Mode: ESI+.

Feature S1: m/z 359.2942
359.2937/1.000 precursor, 341.2832/0.153 C24H37O+ loss of H2O, 323.2729/0.110 C24H35+ loss of 2 H2O, 303.2318/0.025 C20H31O2+ loss of C4H8, 277.2160/0.026 C18H29O2+ loss of C6H10, 263.2006/0.087 C17H27O2+ loss of C7H12, 249.1849/0.102 C16H25O2+, 245.2265/0.046 C18H29+, 235.1690/0.047 C15H23O2+, 231.2105/0.027 C17H27+, 223.1687/0.036 C14H23O2+, 217.1949/0.034 C16H25+, 209.1537/0.075 C13H21O2+, 205.1947/0.025 C15H25+, 205.1584/0.027 C14H21O+, 203.1795/0.044 C15H23+, 195.1379/0.164 C12H19O2+, 191.1791/0.030 C14H23+, 189.1639/0.057 C14H21+, 181.1220/0.062 C11H17O2+, 177.1637/0.105 C13H21+, 177.1278/0.046 C12H17O+, 175.1482/0.025 C13H19+, 167.1068/0.040 C10H15O2+, 163.1481/0.142 C12H19+, 149.1324/0.201 C11H17+, 147.1169/0.032 C11H15+, 137.1325/0.040 C10H17+, 135.1168/0.180 C10H15+, 123.1169/0.047 C9H15+, 121.1013/0.097 C9H13+, 109.1015/0.081 C8H13+, 107.0859/0.043 C8H11+, 95.0860/0.123 C7H11+, 93.0706/0.025 C7H9+, 81.0705/0.098 C6H9+
Assignment: Lithocholic acid, C24H40O3, [M+H-H2O]+, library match (level 2). SMILES CC(CCC(=O)O)C1CCC2C3CCC4CC(O)CCC4(C)C3CCC12C. Compound class: Steroids and steroid derivatives. Observed at 7.1 min.

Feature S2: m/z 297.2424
297.2429/0.277 precursor, 279.2316/1.000 C18H31O2+ loss of H2O, 261.2211/0.202 C18H29O+ loss of 2 H2O, 243.2110/0.086 C18H27+ loss of 3 H2O, 177.1635/0.066 C13H21+, 149.1324/0.072 C11H17+, 135.1171/0.130 C10H15+, 133.1015/0.059, 127.1120/0.060, 125.0963/0.053 C8H13O+, 123.1170/0.082 C9H15+, 121.1014/0.119 C9H13+, 113.0963/0.107 C7H13O+, 109.1017/0.136 C8H13+, 107.0860/0.074 C8H11+, 97.1018/0.068 C7H13+, 95.0860/0.208 C7H11+, 93.0704/0.052 C7H9+, 83.0861/0.057 C6H11+, 81.0705/0.118 C6H9+
Assignment: Lipid FA 18:2;O (C18H32O3, [M+H]+), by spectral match. Class: fatty acid. Observed at 6.1 min.

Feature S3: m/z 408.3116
408.3108/0.352 precursor, 391.2800/0.042, 373.2729/0.707 C24H37O3+ loss of H2O + NH3, 355.2628/1.000 C24H35O2+ loss of 2 H2O + NH3, 337.2523/0.277 C24H33O+ loss of H9NO3
Assignment: Level 3: C24H38O4 | [M+NH4]+ | 12-Ketolithocholic acid or isomer | CC(CCC(=O)O)C1CCC2C3CCC4CC(O)CCC4(C)C3CC(=O)C12C. Compound class: Lipids and lipid-like molecules / Steroids and steroid derivatives. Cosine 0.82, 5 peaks. Observed at 6.2 min.

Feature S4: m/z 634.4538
634.4573/0.972 precursor, 617.4256/0.830 C33H61O10+ loss of NH3, 557.3315/0.069, 497.3100/0.063, 491.2844/0.134 C24H43O10+, 437.2889/0.065, 377.2682/0.067, 335.2578/0.149 C21H35O3+, 317.2471/0.123, 291.2316/0.510 C19H31O2+, 283.1752/0.043, 273.2213/0.065 C19H29O+, 257.2262/0.158, 247.2055/0.242 C17H27O+, 235.1326/0.048, 221.1377/0.108 C10H21O5+, 211.1329/0.049 C12H19O3+, 209.1172/0.072 C12H17O3+, 191.1064/0.061 C12H15O2+, 177.1121/0.390 C8H17O4+, 175.0968/0.079 C8H15O4+, 165.0909/0.155 C10H13O2+, 147.0805/0.087 C10H11O+, 133.0860/1.000, 131.0703/0.128 C6H11O3+, 121.0650/0.131 C8H9O+, 89.0602/0.946 C4H9O2+, 87.0446/0.215 C4H7O2+, 85.1017/0.180 C6H13+
Assignment: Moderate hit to Nonoxynol-9, C(CCCC)CCCCc1ccc(OCCOCCOCCOCCOCCOCCOCCOCCOCCO)cc1; C33H60O10 as [M+NH4]+. The formula is firmer than the structure. Class: Benzenoids > Phenol ethers. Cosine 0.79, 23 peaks. Observed at 7.1 min.

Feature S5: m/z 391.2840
391.2840/0.149 precursor, 373.2734/0.897 C24H37O3+ loss of H2O, 355.2629/0.995 C24H35O2+ loss of 2 H2O, 337.2522/0.302 C24H33O+ loss of 3 H2O, 319.2414/0.072 C24H31+ loss of H8O4, 309.2573/1.000 C23H33+ loss of CH6O4, 245.1535/0.052 C16H21O2+, 215.1793/0.069 C16H23+, 149.1324/0.064 C11H17+, 145.1011/0.167 C11H13+
Assignment: [M+H]+ of 12-Ketolithocholic acid (C24H38O4); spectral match. CC(CCC(=O)O)C1CCC2C3CCC4CC(O)CCC4(C)C3CC(=O)C12C. (Steroids and steroid derivatives). Observed at 5.8 min.

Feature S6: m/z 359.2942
359.2939/1.000 precursor, 341.2835/0.182 C24H37O+ loss of H2O, 323.2727/0.097 C24H35+ loss of 2 H2O, 277.2157/0.031 C18H29O2+ loss of C6H10, 263.2003/0.081 C17H27O2+ loss of C7H12, 249.1844/0.107 C16H25O2+, 245.2261/0.045 C18H29+, 235.1688/0.062 C15H23O2+, 231.2097/0.034, 227.2001/0.171 C14H27O2+, 223.1691/0.040 C14H23O2+, 221.1539/0.035 C14H21O2+, 217.1947/0.051 C16H25+, 209.1533/0.081 C13H21O2+, 203.1794/0.049 C15H23+, 195.1378/0.154 C12H19O2+, 191.1789/0.045 C14H23+, 191.1427/0.029 C13H19O+, 189.1635/0.040 C14H21+, 181.1220/0.063 C11H17O2+, 177.1637/0.111 C13H21+, 177.1275/0.031 C12H17O+, 167.1066/0.036 C10H15O2+, 163.1479/0.148 C12H19+, 161.1327/0.030 C12H17+, 151.1480/0.035 C11H19+, 149.1324/0.214 C11H17+, 137.1321/0.033 C10H17+, 135.1168/0.191 C10H15+, 123.1169/0.053 C9H15+, 121.1013/0.095 C9H13+, 109.1014/0.110 C8H13+, 107.0857/0.045 C8H11+, 95.0859/0.155 C7H11+, 93.0702/0.034 C7H9+, 81.0704/0.103 C6H9+
Assignment: Level 2: Lithocholic acid | C24H40O3 | [M+H-H2O]+ | C1CC(C(C)CCC(=O)O)C2(C)CCC3C(CCC4CC(O)CCC43C)C12. Compound class: Lipids and lipid-like molecules > Steroids and steroid derivatives. Observed at 6.9 min.

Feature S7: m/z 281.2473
281.2474/0.203 precursor, 263.2370/0.238 C18H31O+ loss of H2O, 253.2521/0.156 C17H33O+ loss of CO, 245.2262/0.357 C18H29+ loss of 2 H2O, 235.2418/0.106 C17H31+ loss of CH2O2, 189.1635/0.093, 179.1430/0.081 C12H19O+, 175.1481/0.118, 165.1275/0.092 C11H17O+, 163.1481/0.136 C12H19+, 161.1324/0.182, 151.1482/0.085 C11H19+, 151.1117/0.109 C10H15O+, 149.1323/0.136 C11H17+, 147.1168/0.229 C11H15+, 141.1273/1.000 C9H17O+, 137.1324/0.122 C10H17+, 135.1169/0.147 C10H15+, 133.1012/0.282, 125.1326/0.083 C9H17+, 123.1170/0.562 C9H15+, 121.1013/0.223 C9H13+, 119.0858/0.184 C9H11+, 111.1171/0.367 C8H15+, 109.1015/0.484 C8H13+, 107.0858/0.328 C8H11+, 105.0702/0.106 C8H9+, 99.0809/0.074 C6H11O+, 97.1016/0.699 C7H13+, 95.0860/0.586 C7H11+, 93.0704/0.108 C7H9+, 91.0547/0.093 C7H7+, 85.1017/0.094 C6H13+, 83.0861/0.660 C6H11+, 81.0705/0.813 C6H9+, 79.0548/0.108 C6H7+
Assignment: Ion C18H33O2+; neutral C18H32O2, RDBE 3; structure open. Observed at 7.3 min.

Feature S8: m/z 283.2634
283.2640/0.123 precursor, 265.2524/0.789 C18H33O+ loss of H2O, 259.8944/0.166, 247.2420/1.000 C18H31+ loss of 2 H2O, 231.8989/0.110, 209.1904/0.135 C14H25O+ loss of C4H10O, 195.1741/0.196 C13H23O+ loss of C5H12O, 191.1795/0.207, 181.1586/0.215 C12H21O+, 177.1638/0.262, 167.1433/0.231 C11H19O+, 165.1638/0.099 C12H21+, 163.1480/0.400, 153.1272/0.329 C10H17O+, 149.1325/0.516 C11H17+, 143.1067/0.126 C8H15O2+, 139.1118/0.330 C9H15O+, 135.1169/0.535 C10H15+, 133.0860/0.108, 129.0912/0.137 C7H13O2+, 125.0961/0.298 C8H13O+, 123.1171/0.183 C9H15+, 121.1014/0.423 C9H13+, 115.0756/0.139 C6H11O2+, 111.1170/0.268 C8H15+, 111.0807/0.237 C7H11O+, 109.1015/0.314 C8H13+, 107.0858/0.199 C8H11+, 97.1016/0.504 C7H13+, 97.0652/0.236 C6H9O+, 95.0860/0.451 C7H11+, 93.0704/0.135, 89.0602/0.142, 85.1018/0.439, 83.0861/0.388, 81.0705/0.384
Assignment: Level 3: C18H34O2 | [M+H]+ | FA 18:1 or isomer. (fatty acid). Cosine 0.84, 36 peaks. Observed at 7.2 min.

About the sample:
Sample origin: Homo sapiens
Instrument: Q Exactive
Study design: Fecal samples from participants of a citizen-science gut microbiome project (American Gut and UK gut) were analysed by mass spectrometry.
Method: Q Exactive
Material: feces
Study: AMG SeedGrant
Keywords: fecal, American gut, uk gut
